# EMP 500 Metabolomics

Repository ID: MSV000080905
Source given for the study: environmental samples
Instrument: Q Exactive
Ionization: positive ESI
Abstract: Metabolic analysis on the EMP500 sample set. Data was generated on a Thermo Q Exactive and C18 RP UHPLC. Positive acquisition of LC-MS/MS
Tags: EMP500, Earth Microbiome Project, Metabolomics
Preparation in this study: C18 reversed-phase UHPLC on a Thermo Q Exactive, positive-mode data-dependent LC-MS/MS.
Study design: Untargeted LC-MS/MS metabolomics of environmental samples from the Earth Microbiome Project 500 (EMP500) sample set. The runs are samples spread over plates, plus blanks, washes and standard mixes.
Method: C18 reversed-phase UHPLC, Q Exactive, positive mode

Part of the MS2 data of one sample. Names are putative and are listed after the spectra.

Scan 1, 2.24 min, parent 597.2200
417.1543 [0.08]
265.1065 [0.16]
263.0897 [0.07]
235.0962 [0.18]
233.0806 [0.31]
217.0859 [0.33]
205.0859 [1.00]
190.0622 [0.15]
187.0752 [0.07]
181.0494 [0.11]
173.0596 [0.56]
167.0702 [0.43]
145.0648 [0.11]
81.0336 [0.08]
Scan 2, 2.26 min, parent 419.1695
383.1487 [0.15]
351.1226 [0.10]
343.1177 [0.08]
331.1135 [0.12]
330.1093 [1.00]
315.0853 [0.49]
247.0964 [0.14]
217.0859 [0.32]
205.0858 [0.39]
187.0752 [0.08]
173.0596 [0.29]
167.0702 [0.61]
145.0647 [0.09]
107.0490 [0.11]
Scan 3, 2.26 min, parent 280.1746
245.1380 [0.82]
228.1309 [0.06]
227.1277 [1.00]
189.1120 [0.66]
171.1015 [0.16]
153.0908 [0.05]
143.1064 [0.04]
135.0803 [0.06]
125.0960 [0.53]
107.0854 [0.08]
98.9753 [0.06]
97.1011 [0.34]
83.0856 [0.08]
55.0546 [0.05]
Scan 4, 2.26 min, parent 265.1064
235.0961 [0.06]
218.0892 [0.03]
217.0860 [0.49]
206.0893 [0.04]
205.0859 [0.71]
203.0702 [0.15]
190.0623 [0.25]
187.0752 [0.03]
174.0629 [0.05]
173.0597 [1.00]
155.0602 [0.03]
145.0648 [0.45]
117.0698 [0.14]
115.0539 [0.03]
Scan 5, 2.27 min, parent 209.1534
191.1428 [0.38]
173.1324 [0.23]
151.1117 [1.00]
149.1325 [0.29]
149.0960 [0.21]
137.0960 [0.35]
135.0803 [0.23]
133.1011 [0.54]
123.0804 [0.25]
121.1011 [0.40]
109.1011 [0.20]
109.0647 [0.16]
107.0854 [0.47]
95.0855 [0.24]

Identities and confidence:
1 (597.2200): Best ion formula, uncertain: C32H32F3N2O6+.
Peak assignments: 81.0336 C5H5O+; 145.0648 C10H9O+; 167.0702 C9H11O3+; 173.0596 C11H9O2+; 181.0494 C9H9O4+; 187.0752 C12H11O2+; 190.0622 C11H10O3+•; 205.0859 C12H13O3+; 217.0859 C13H13O3+; 233.0806 C13H13O4+; 235.0962 C13H15O4+; 263.0897 C12H14F3O3+; 265.1065 C14H17O5+
2 (419.1695): C22H26O8, [M+H]+: syringaresinol or an isomer (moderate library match). c1(C2OCC3C(c4cc(OC)c(O)c(OC)c4)OCC23)cc(OC)c(O)c(OC)c1. Belongs to Lignans, neolignans and related compounds > Furanoid lignans.
Peak assignments: 107.0490 C7H7O+; 145.0647 C10H9O+; 167.0702 C9H11O3+; 173.0596 C11H9O2+; 187.0752 C12H11O2+; 205.0858 C12H13O3+; 217.0859 C13H13O3+; 247.0964 C14H15O4+ loss of C8H12O4; 315.0853 C17H15O6+ loss of C5H12O2; 330.1093 C18H18O6+•; 343.1177 C19H19O6+ loss of C3H8O2; 351.1226 C21H19O5+ loss of CH8O3
3 (280.1746): Likely formula C12H22O6 ([M+NH4]+, ion C12H26NO6+).
Peak assignments: 55.0546 C4H7+; 83.0856 C6H11+ loss of C6H15NO6; 97.1011 C7H13+ loss of C5H13NO6; 107.0854 C8H11+ loss of C4H15NO6; 125.0960 C8H13O+ loss of C4H13NO5; 135.0803 C9H11O+ loss of C3H15NO5; 143.1064 C8H15O2+ loss of C4H11NO4; 153.0908 C9H13O2+ loss of C3H13NO4; 171.1015 C9H15O3+ loss of C3H11NO3; 189.1120 C9H17O4+ loss of C3H9NO2; 227.1277 C12H19O4+ loss of 2 H2O + NH3; 245.1380 C12H21O5+ loss of H2O + NH3
4 (265.1064): Ion formula C14H17O5+; adduct and structure open.
Peak assignments: 117.0698 C9H9+ loss of C5H8O5; 145.0648 C10H9O+ loss of C4H8O4; 173.0597 C11H9O2+ loss of C3H8O3; 190.0623 C11H10O3+•; 203.0702 C12H11O3+ loss of C2H6O2; 205.0859 C12H13O3+ loss of C2H4O2; 217.0860 C13H13O3+ loss of CH4O2; 235.0961 C13H15O4+ loss of CH2O
5 (209.1534): Ion formula C13H21O2+; adduct and structure open.
Peak assignments: 95.0855 C7H11+ loss of C6H10O2; 107.0854 C8H11+ loss of C5H10O2; 109.0647 C7H9O+ loss of C6H12O; 109.1011 C8H13+ loss of C5H8O2; 121.1011 C9H13+ loss of C4H8O2; 123.0804 C8H11O+ loss of C5H10O; 133.1011 C10H13+ loss of C3H8O2; 135.0803 C9H11O+ loss of C4H10O; 137.0960 C9H13O+ loss of C4H8O; 149.0960 C10H13O+ loss of C3H8O; 149.1325 C11H17+ loss of C2H4O2; 151.1117 C10H15O+ loss of C3H6O; 173.1324 C13H17+ loss of 2 H2O; 191.1428 C13H19O+ loss of H2O
